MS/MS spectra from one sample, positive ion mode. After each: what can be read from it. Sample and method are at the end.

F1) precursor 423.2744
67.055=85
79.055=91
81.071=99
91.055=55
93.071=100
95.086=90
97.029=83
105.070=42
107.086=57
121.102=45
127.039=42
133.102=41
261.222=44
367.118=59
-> Composition C24H39O6+; not identified further. (p = 0.98). CE 27.5.
Peak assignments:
  m/z 261.222 C18H29O+
  m/z 133.102 C10H13+
  m/z 127.039 C6H7O3+
  m/z 121.102 C9H13+
  m/z 107.086 C8H11+
  m/z 105.070 C8H9+
  m/z 97.029 C5H5O2+
  m/z 95.086 C7H11+
  m/z 93.071 C7H9+
  m/z 91.055 C7H7+
  m/z 81.071 C6H9+
  m/z 79.055 C6H7+
  m/z 67.055 C5H7+

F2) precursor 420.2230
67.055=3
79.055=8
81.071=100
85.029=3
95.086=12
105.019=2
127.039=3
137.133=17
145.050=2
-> Ion C19H34NO9+, likely [M+NH4]+ of C19H30O9; structure open. (p = 0.98). CE 27.5.
Peak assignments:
  m/z 137.133 C10H17+
  m/z 95.086 C7H11+
  m/z 81.071 C6H9+
  m/z 79.055 C6H7+
Ranked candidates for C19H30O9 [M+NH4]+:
  44% C=CC(C)(CCC=C(C)C)OC1OC(COC(=O)CC(=O)O)C(O)C(O)C1O
  33% CC(C)=CCCC(C)=CCOC1OC(COC(=O)CC(=O)O)C(O)C(O)C1O
  23% other

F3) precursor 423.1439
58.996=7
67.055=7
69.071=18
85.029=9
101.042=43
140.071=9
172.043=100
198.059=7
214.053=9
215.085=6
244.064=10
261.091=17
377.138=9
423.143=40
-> Ion C16H27N2O9S+, likely [M+H]+ of C16H26N2O9S; structure open. (p = 0.93). CE 27.5.
Peak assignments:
  m/z 423.143 C16H27N2O9S+ (precursor)
  m/z 377.138 C15H25N2O7S+
  m/z 261.091 C10H17N2O4S+
  m/z 244.064 C10H14NO4S+
  m/z 215.085 C9H15N2O2S+
  m/z 214.053 C9H12NO3S+
  m/z 198.059 C9H12NO2S+
  m/z 172.043 C7H10NO2S+
  m/z 140.071 C7H10NO2+
  m/z 101.042 C5H9S+
  m/z 85.029 C4H5O2+
  m/z 69.071 C5H9+
  m/z 67.055 C5H7+
  m/z 58.996 C2H3S+

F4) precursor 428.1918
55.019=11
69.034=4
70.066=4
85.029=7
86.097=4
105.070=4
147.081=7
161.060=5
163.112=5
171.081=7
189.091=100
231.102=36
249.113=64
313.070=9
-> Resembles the [M+NH4]+ spectrum of Cnidioside A (O=C(O)CCc1cc2ccoc2cc1OC1OC(CO)C(O)C(O)C1O, m/z 386.1446); the precursor differs by +C3H6. Formula C20H26O9, [M+NH4]+. The scaffold is a hypothesis. CE 27.5.
Peak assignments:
  m/z 249.113 C14H17O4+
  m/z 231.102 C14H15O3+
  m/z 189.091 C12H13O2+
  m/z 161.060 C10H9O2+
  m/z 85.029 C4H5O2+
  m/z 69.034 C4H5O+
  m/z 55.019 C3H3O+

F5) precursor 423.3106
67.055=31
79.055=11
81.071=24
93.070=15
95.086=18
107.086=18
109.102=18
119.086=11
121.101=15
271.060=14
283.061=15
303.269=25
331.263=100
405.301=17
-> Ion C25H43O5+, likely [M+H]+ of C25H42O5; structure open. (p = 0.90). CE 27.5.
Peak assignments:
  m/z 405.301 C25H41O4+
  m/z 331.263 C22H35O2+
  m/z 303.269 C21H35O+
  m/z 121.101 C9H13+
  m/z 119.086 C9H11+
  m/z 109.102 C8H13+
  m/z 107.086 C8H11+
  m/z 95.086 C7H11+
  m/z 93.070 C7H9+
  m/z 81.071 C6H9+
  m/z 79.055 C6H7+
  m/z 67.055 C5H7+

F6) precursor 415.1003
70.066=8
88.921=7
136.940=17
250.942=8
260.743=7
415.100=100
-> No annotation. CE 27.5.

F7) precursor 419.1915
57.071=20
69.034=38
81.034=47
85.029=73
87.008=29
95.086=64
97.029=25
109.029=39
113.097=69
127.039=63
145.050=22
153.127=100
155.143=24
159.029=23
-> Composition C19H31O10+; not identified further. (p = 0.98). CE 27.5.
Peak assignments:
  m/z 159.029 C6H7O5+
  m/z 155.143 C10H19O+
  m/z 153.127 C10H17O+
  m/z 145.050 C6H9O4+
  m/z 127.039 C6H7O3+
  m/z 113.097 C7H13O+
  m/z 109.029 C6H5O2+
  m/z 97.029 C5H5O2+
  m/z 95.086 C7H11+
  m/z 87.008 C3H3O3+
  m/z 85.029 C4H5O2+
  m/z 81.034 C5H5O+
  m/z 69.034 C4H5O+
  m/z 57.071 C4H9+

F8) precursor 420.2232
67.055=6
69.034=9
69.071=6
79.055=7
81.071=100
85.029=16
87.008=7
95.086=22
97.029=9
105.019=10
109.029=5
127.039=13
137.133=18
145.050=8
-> Ion C19H34NO9+, likely [M+NH4]+ of C19H30O9; structure open. (p = 0.96). CE 27.5.
Peak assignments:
  m/z 145.050 C6H9O4+
  m/z 137.133 C10H17+
  m/z 127.039 C6H7O3+
  m/z 109.029 C6H5O2+
  m/z 105.019 C3H5O4+
  m/z 97.029 C5H5O2+
  m/z 95.086 C7H11+
  m/z 87.008 C3H3O3+
  m/z 85.029 C4H5O2+
  m/z 81.071 C6H9+
  m/z 79.055 C6H7+
  m/z 69.071 C5H9+
  m/z 69.034 C4H5O+
  m/z 67.055 C5H7+
Ranked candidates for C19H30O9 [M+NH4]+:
  44% C=CC(C)(CCC=C(C)C)OC1OC(COC(=O)CC(=O)O)C(O)C(O)C1O
  33% CC(C)=CCCC(C)=CCOC1OC(COC(=O)CC(=O)O)C(O)C(O)C1O
  23% other

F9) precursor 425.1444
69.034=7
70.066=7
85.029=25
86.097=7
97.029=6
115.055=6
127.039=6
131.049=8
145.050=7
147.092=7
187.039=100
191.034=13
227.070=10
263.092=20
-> Ion C20H25O10+, likely [M+H]+ of C20H24O10; structure open. Class: Coumarins and derivatives. (p = 0.94). CE 27.5.
Peak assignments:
  m/z 263.092 C14H15O5+
  m/z 227.070 C14H11O3+
  m/z 191.034 C10H7O4+
  m/z 187.039 C11H7O3+
  m/z 145.050 C6H9O4+
  m/z 131.049 C9H7O+
  m/z 127.039 C6H7O3+
  m/z 115.055 C9H7+
  m/z 97.029 C5H5O2+
  m/z 85.029 C4H5O2+
  m/z 69.034 C4H5O+
Ranked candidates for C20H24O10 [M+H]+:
  21% Apterin, CC(C)(OC1OC(CO)C(O)C(O)C1O)C1Oc2ccc3ccc(=O)oc3c2C1O
  16% Smyrindioloside, CC(C)(OC1OC(CO)C(O)C(O)C1O)C1Oc2cc3oc(=O)ccc3cc2C1O
  15% CC(C)(O)C1Oc2cc3oc(=O)ccc3cc2C1OC1OC(CO)C(O)C(O)C1O
  3% CC(C)(O)C1Oc2ccc3ccc(=O)oc3c2C1OC1OC(CO)C(O)C(O)C1O (in silico)
  45% other

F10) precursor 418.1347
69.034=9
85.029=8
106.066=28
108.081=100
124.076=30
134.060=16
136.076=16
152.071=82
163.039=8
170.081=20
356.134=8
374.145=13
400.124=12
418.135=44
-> Composition C17H24NO11+; not identified further. Class: Pyridines and derivatives. (p = 1.00). CE 27.5.
Peak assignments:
  m/z 418.135 C17H24NO11+ (precursor)
  m/z 400.124 C17H22NO10+
  m/z 374.145 C16H24NO9+
  m/z 356.134 C16H22NO8+
  m/z 170.081 C8H12NO3+
  m/z 163.039 C9H7O3+
  m/z 152.071 C8H10NO2+
  m/z 136.076 C8H10NO+
  m/z 134.060 C8H8NO+
  m/z 124.076 C7H10NO+
  m/z 108.081 C7H10N+
  m/z 106.066 C7H8N+
  m/z 85.029 C4H5O2+
  m/z 69.034 C4H5O+

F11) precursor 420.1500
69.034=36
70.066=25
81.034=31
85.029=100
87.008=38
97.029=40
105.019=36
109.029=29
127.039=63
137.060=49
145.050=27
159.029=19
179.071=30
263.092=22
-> Composition C17H26NO11+; not identified further. (p = 1.00). CE 27.5.
Peak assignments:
  m/z 263.092 C14H15O5+
  m/z 179.071 C10H11O3+
  m/z 159.029 C6H7O5+
  m/z 145.050 C6H9O4+
  m/z 137.060 C8H9O2+
  m/z 127.039 C6H7O3+
  m/z 109.029 C6H5O2+
  m/z 105.019 C3H5O4+
  m/z 97.029 C5H5O2+
  m/z 87.008 C3H3O3+
  m/z 85.029 C4H5O2+
  m/z 81.034 C5H5O+
  m/z 69.034 C4H5O+

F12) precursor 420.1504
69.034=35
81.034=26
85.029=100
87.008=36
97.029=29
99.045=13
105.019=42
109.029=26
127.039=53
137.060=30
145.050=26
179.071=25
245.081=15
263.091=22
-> Ion C17H26NO11+, likely [M+NH4]+ of C17H22O11; structure open. (p = 0.98). CE 27.5.
Peak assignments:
  m/z 263.091 C14H15O5+
  m/z 245.081 C14H13O4+
  m/z 179.071 C10H11O3+
  m/z 145.050 C6H9O4+
  m/z 137.060 C8H9O2+
  m/z 127.039 C6H7O3+
  m/z 109.029 C6H5O2+
  m/z 105.019 C3H5O4+
  m/z 99.045 C5H7O2+
  m/z 97.029 C5H5O2+
  m/z 87.008 C3H3O3+
  m/z 85.029 C4H5O2+
  m/z 81.034 C5H5O+
  m/z 69.034 C4H5O+
Ranked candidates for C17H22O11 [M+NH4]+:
  13% O=C(O)CC(=O)OCC1OC(OCCc2ccc(O)c(O)c2)C(O)C(O)C1O (in silico)
  87% other

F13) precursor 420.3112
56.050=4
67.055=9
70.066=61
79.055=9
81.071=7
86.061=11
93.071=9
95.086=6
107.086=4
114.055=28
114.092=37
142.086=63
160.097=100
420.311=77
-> Ion C25H42NO4+, likely [M+H]+ of C25H41NO4; structure open. Class: Carboxylic acids and derivatives. (p = 0.95). CE 27.5.
Peak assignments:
  m/z 420.311 C25H42NO4+ (precursor)
  m/z 160.097 C7H14NO3+
  m/z 142.086 C7H12NO2+
  m/z 114.092 C6H12NO+
  m/z 114.055 C5H8NO2+
  m/z 95.086 C7H11+
  m/z 93.071 C7H9+
  m/z 86.061 C4H8NO+
  m/z 81.071 C6H9+
  m/z 79.055 C6H7+
  m/z 70.066 C4H8N+
  m/z 67.055 C5H7+
  m/z 56.050 C3H6N+

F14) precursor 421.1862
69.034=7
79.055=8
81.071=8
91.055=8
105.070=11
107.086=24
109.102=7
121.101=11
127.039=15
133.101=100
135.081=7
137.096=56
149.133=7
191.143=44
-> Composition C22H29O8+; not identified further. (p = 0.93). CE 27.5.
Peak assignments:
  m/z 191.143 C13H19O+
  m/z 149.133 C11H17+
  m/z 137.096 C9H13O+
  m/z 135.081 C9H11O+
  m/z 133.101 C10H13+
  m/z 127.039 C6H7O3+
  m/z 121.101 C9H13+
  m/z 109.102 C8H13+
  m/z 107.086 C8H11+
  m/z 105.070 C8H9+
  m/z 91.055 C7H7+
  m/z 81.071 C6H9+
  m/z 79.055 C6H7+
  m/z 69.034 C4H5O+

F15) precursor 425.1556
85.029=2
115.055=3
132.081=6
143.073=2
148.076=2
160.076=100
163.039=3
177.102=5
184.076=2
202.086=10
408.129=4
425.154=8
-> Ion C19H25N2O9+, likely [M+H]+ of C19H24N2O9; structure open. (p = 0.94). CE 27.5.
Peak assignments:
  m/z 425.154 C19H25N2O9+ (precursor)
  m/z 202.086 C12H12NO2+
  m/z 177.102 C10H13N2O+
  m/z 160.076 C10H10NO+
  m/z 132.081 C9H10N+

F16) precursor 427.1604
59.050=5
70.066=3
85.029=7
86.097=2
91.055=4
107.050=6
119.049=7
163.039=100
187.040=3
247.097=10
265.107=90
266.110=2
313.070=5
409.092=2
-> Ion C20H27O10+, likely [M+H]+ of C20H26O10; structure open. Class: Coumarins and derivatives. (p = 0.99). CE 27.5.
Peak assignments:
  m/z 265.107 C14H17O5+
  m/z 247.097 C14H15O4+
  m/z 163.039 C9H7O3+
  m/z 119.049 C8H7O+
  m/z 107.050 C7H7O+
  m/z 91.055 C7H7+
  m/z 85.029 C4H5O2+
  m/z 59.050 C3H7O+
Ranked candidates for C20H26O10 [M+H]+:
  9% CC(C)(O)C(COc1ccc2ccc(=O)oc2c1)OC1OC(CO)C(O)C(O)C1O (in silico)
  4% CC(C)(OC1OC(CO)C(O)C(O)C1O)C(O)COc1ccc2ccc(=O)oc2c1 (in silico)
  87% other

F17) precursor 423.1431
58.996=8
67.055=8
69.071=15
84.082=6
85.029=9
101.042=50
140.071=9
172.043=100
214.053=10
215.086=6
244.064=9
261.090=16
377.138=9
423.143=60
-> Ion C16H27N2O9S+, likely [M+H]+ of C16H26N2O9S; structure open. (p = 0.93). CE 27.5.
Peak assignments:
  m/z 423.143 C16H27N2O9S+ (precursor)
  m/z 377.138 C15H25N2O7S+
  m/z 261.090 C10H17N2O4S+
  m/z 244.064 C10H14NO4S+
  m/z 215.086 C9H15N2O2S+
  m/z 172.043 C7H10NO2S+
  m/z 140.071 C7H10NO2+
  m/z 101.042 C5H9S+
  m/z 85.029 C4H5O2+
  m/z 84.082 C5H10N+
  m/z 69.071 C5H9+
  m/z 67.055 C5H7+
  m/z 58.996 C2H3S+

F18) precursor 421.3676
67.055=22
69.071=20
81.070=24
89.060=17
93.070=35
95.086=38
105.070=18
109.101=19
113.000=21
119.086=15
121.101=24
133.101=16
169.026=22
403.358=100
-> Composition C27H49O3+; not identified further. (p = 0.99). CE 27.5.
Peak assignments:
  m/z 403.358 C27H47O2+
  m/z 133.101 C10H13+
  m/z 121.101 C9H13+
  m/z 119.086 C9H11+
  m/z 109.101 C8H13+
  m/z 105.070 C8H9+
  m/z 95.086 C7H11+
  m/z 93.070 C7H9+
  m/z 81.070 C6H9+
  m/z 69.071 C5H9+
  m/z 67.055 C5H7+

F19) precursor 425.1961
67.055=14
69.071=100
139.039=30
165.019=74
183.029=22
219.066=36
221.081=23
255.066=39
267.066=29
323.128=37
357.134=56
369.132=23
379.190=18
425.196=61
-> Ion C25H29O6+, likely [M+H]+ of C25H28O6; structure open. (p = 0.92). CE 27.5.
Peak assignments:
  m/z 425.196 C25H29O6+ (precursor)
  m/z 379.190 C24H27O4+
  m/z 357.134 C20H21O6+
  m/z 323.128 C20H19O4+
  m/z 267.066 C16H11O4+
  m/z 255.066 C15H11O4+
  m/z 221.081 C12H13O4+
  m/z 219.066 C12H11O4+
  m/z 183.029 C8H7O5+
  m/z 165.019 C8H5O4+
  m/z 139.039 C7H7O3+
  m/z 69.071 C5H9+
  m/z 67.055 C5H7+

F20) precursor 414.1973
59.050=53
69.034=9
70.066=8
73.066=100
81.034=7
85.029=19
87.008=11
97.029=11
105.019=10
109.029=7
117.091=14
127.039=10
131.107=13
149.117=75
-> Ion C16H32NO11+, likely [M+NH4]+ of C16H28O11; structure open. (p = 0.99). CE 27.5.
Peak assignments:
  m/z 149.117 C7H17O3+
  m/z 131.107 C7H15O2+
  m/z 127.039 C6H7O3+
  m/z 117.091 C6H13O2+
  m/z 109.029 C6H5O2+
  m/z 105.019 C3H5O4+
  m/z 97.029 C5H5O2+
  m/z 87.008 C3H3O3+
  m/z 85.029 C4H5O2+
  m/z 81.034 C5H5O+
  m/z 73.066 C4H9O+
  m/z 69.034 C4H5O+
  m/z 59.050 C3H7O+

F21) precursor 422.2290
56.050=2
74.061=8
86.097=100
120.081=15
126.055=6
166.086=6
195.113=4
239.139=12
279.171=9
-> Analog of 2-[(2R)-2-[(2R)-2-formamido-4-(methylsulfanyl)butanamido]-4-methylpentanamido]-3-phenylpropanoic acid (CSCCC(NC=O)C(=O)NC(CC(C)C)C(=O)NC(Cc1ccccc1)C(=O)O); mass difference -15.9772, +O -S. Likely C21H31N3O6, observed as [M+H]+. The formula is firmer than the structure. CE 27.5.
Peak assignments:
  m/z 279.171 C15H23N2O3+
  m/z 239.139 C12H19N2O3+
  m/z 166.086 C9H12NO2+
  m/z 120.081 C8H10N+
  m/z 86.097 C5H12N+
  m/z 56.050 C3H6N+

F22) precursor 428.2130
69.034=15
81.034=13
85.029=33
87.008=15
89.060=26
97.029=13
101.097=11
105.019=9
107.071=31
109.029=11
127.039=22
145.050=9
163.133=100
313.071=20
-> Ion C17H34NO11+, likely [M+NH4]+ of C17H30O11; structure open. Class: Organooxygen compounds. (p = 0.97). CE 27.5.
Peak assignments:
  m/z 163.133 C8H19O3+
  m/z 145.050 C6H9O4+
  m/z 127.039 C6H7O3+
  m/z 109.029 C6H5O2+
  m/z 107.071 C4H11O3+
  m/z 105.019 C3H5O4+
  m/z 101.097 C6H13O+
  m/z 97.029 C5H5O2+
  m/z 89.060 C4H9O2+
  m/z 87.008 C3H3O3+
  m/z 85.029 C4H5O2+
  m/z 81.034 C5H5O+
  m/z 69.034 C4H5O+
Ranked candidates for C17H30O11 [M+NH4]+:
  22% CCCCOCCOCCOC1OC(COC(=O)CC(=O)O)C(O)C(O)C1O (in silico)
  78% other

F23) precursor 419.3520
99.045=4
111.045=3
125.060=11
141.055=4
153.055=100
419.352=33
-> Ion C27H47O3+, likely [M+H]+ of C27H46O3; structure open. (p = 0.91). CE 27.5.
Peak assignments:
  m/z 419.352 C27H47O3+ (precursor)
  m/z 153.055 C8H9O3+
  m/z 125.060 C7H9O2+
Ranked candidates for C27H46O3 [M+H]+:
  8% CCCCCCCCCCCCCCCCCCCCC1=CC(=O)C=C(OC)C1=O (in silico)
  4% COc1c(O)cc(O)cc1CCC(C)CCCC(C)CCCC(C)CCC=C(C)C
  88% other

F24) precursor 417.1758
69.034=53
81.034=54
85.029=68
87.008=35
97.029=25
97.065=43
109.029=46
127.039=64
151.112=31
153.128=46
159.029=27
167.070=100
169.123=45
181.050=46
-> Ion C19H29O10+, likely [M+H]+ of C19H28O10; structure open. (p = 0.91). CE 27.5.
Peak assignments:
  m/z 181.050 C9H9O4+
  m/z 169.123 C10H17O2+
  m/z 167.070 C9H11O3+
  m/z 159.029 C6H7O5+
  m/z 153.128 C10H17O+
  m/z 151.112 C10H15O+
  m/z 127.039 C6H7O3+
  m/z 109.029 C6H5O2+
  m/z 97.065 C6H9O+
  m/z 97.029 C5H5O2+
  m/z 87.008 C3H3O3+
  m/z 85.029 C4H5O2+
  m/z 81.034 C5H5O+
  m/z 69.034 C4H5O+

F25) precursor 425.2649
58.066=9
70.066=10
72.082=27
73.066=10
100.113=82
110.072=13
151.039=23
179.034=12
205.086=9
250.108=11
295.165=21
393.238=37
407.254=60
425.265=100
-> Ion formula probably C22H37N2O6+. (p = 0.68). CE 27.5.
Peak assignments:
  m/z 425.265 C22H37N2O6+ (precursor)
  m/z 407.254 C22H35N2O5+
  m/z 393.238 C21H33N2O5+
  m/z 295.165 C15H23N2O4+
  m/z 250.108 C13H16NO4+
  m/z 205.086 C12H13O3+
  m/z 179.034 C9H7O4+
  m/z 151.039 C8H7O3+
  m/z 100.113 C6H14N+
  m/z 73.066 C4H9O+
  m/z 72.082 C4H10N+
  m/z 70.066 C4H8N+
  m/z 58.066 C3H8N+
Ranked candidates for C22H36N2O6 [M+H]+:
  25% COC1C(OC(=O)NC(C(N)=O)C(C)C)CCC2(CO2)C1C1(C)OC1CC=C(C)C
  75% other

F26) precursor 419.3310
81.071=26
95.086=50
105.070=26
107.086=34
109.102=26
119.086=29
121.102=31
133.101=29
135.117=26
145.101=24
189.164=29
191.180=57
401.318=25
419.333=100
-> Composition C30H43O+; not identified further. (p = 0.97). CE 27.5.
Peak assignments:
  m/z 419.333 C30H43O+ (precursor)
  m/z 191.180 C14H23+
  m/z 189.164 C14H21+
  m/z 145.101 C11H13+
  m/z 135.117 C10H15+
  m/z 133.101 C10H13+
  m/z 121.102 C9H13+
  m/z 119.086 C9H11+
  m/z 109.102 C8H13+
  m/z 107.086 C8H11+
  m/z 105.070 C8H9+
  m/z 95.086 C7H11+
  m/z 81.071 C6H9+

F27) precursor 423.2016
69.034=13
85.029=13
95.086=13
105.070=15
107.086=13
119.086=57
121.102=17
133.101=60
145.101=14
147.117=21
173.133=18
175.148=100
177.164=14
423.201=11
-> Composition C22H31O8+; not identified further. (p = 0.97). CE 27.5.
Peak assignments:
  m/z 423.201 C22H31O8+ (precursor)
  m/z 177.164 C13H21+
  m/z 175.148 C13H19+
  m/z 173.133 C13H17+
  m/z 147.117 C11H15+
  m/z 145.101 C11H13+
  m/z 133.101 C10H13+
  m/z 121.102 C9H13+
  m/z 119.086 C9H11+
  m/z 107.086 C8H11+
  m/z 105.070 C8H9+
  m/z 95.086 C7H11+
  m/z 85.029 C4H5O2+
  m/z 69.034 C4H5O+

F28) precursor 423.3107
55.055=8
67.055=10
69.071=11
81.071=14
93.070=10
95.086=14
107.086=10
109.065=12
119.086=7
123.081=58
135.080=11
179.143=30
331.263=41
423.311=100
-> Ion C25H43O5+, likely [M+H]+ of C25H42O5; structure open. (p = 0.82). CE 27.5.
Peak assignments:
  m/z 423.311 C25H43O5+ (precursor)
  m/z 331.263 C22H35O2+
  m/z 179.143 C12H19O+
  m/z 135.080 C9H11O+
  m/z 123.081 C8H11O+
  m/z 119.086 C9H11+
  m/z 109.065 C7H9O+
  m/z 107.086 C8H11+
  m/z 95.086 C7H11+
  m/z 93.070 C7H9+
  m/z 81.071 C6H9+
  m/z 69.071 C5H9+
  m/z 67.055 C5H7+
  m/z 55.055 C4H7+
Ranked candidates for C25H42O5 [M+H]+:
  16% CCCCCc1oc(C=CCCCCCCCCC(=O)OCC(O)CO)c(C)c1C (in silico)
  84% other

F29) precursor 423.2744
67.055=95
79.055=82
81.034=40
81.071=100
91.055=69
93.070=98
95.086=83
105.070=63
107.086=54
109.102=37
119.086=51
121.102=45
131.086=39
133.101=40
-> Composition C24H39O6+; not identified further. (p = 0.99). CE 27.5.
Peak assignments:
  m/z 133.101 C10H13+
  m/z 131.086 C10H11+
  m/z 121.102 C9H13+
  m/z 119.086 C9H11+
  m/z 109.102 C8H13+
  m/z 107.086 C8H11+
  m/z 105.070 C8H9+
  m/z 95.086 C7H11+
  m/z 93.070 C7H9+
  m/z 91.055 C7H7+
  m/z 81.071 C6H9+
  m/z 81.034 C5H5O+
  m/z 79.055 C6H7+
  m/z 67.055 C5H7+

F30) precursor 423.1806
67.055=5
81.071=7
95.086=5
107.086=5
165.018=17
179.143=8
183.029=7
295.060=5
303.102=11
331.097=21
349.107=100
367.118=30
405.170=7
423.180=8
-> Composition C25H27O6+; not identified further. (p = 1.00). CE 27.5.
Peak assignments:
  m/z 423.180 C25H27O6+ (precursor)
  m/z 405.170 C25H25O5+
  m/z 367.118 C21H19O6+
  m/z 349.107 C21H17O5+
  m/z 303.102 C20H15O3+
  m/z 295.060 C17H11O5+
  m/z 183.029 C8H7O5+
  m/z 179.143 C12H19O+
  m/z 165.018 C8H5O4+
  m/z 107.086 C8H11+
  m/z 95.086 C7H11+
  m/z 81.071 C6H9+
  m/z 67.055 C5H7+

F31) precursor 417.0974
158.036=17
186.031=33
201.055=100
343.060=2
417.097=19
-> Unassigned. CE 27.5.

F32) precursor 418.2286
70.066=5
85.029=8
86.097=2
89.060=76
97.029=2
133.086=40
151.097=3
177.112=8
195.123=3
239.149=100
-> Ion C16H36NO11+, likely [M+NH4]+ of C16H32O11; structure open. Class: Organooxygen compounds. (p = 1.00). CE 27.5.
Peak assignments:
  m/z 239.149 C10H23O6+
  m/z 177.112 C8H17O4+
  m/z 133.086 C6H13O3+
  m/z 89.060 C4H9O2+
  m/z 85.029 C4H5O2+
Ranked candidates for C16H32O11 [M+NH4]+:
  20% OCCOCCOCCOCCOCCOC1OC(CO)C(O)C(O)C1O (in silico)
  80% other

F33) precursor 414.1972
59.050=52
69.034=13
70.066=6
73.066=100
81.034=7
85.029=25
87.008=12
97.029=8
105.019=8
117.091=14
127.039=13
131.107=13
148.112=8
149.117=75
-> Ion C16H32NO11+, likely [M+NH4]+ of C16H28O11; structure open. (p = 0.99). CE 27.5.
Peak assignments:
  m/z 149.117 C7H17O3+
  m/z 131.107 C7H15O2+
  m/z 127.039 C6H7O3+
  m/z 117.091 C6H13O2+
  m/z 105.019 C3H5O4+
  m/z 97.029 C5H5O2+
  m/z 87.008 C3H3O3+
  m/z 85.029 C4H5O2+
  m/z 81.034 C5H5O+
  m/z 73.066 C4H9O+
  m/z 69.034 C4H5O+
  m/z 59.050 C3H7O+

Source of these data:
Source given for the study: Ficus carica
Acquired on: Q Exactive
Project: Reference metabolome of Ficus carica, several tissues, redundant spectra removed
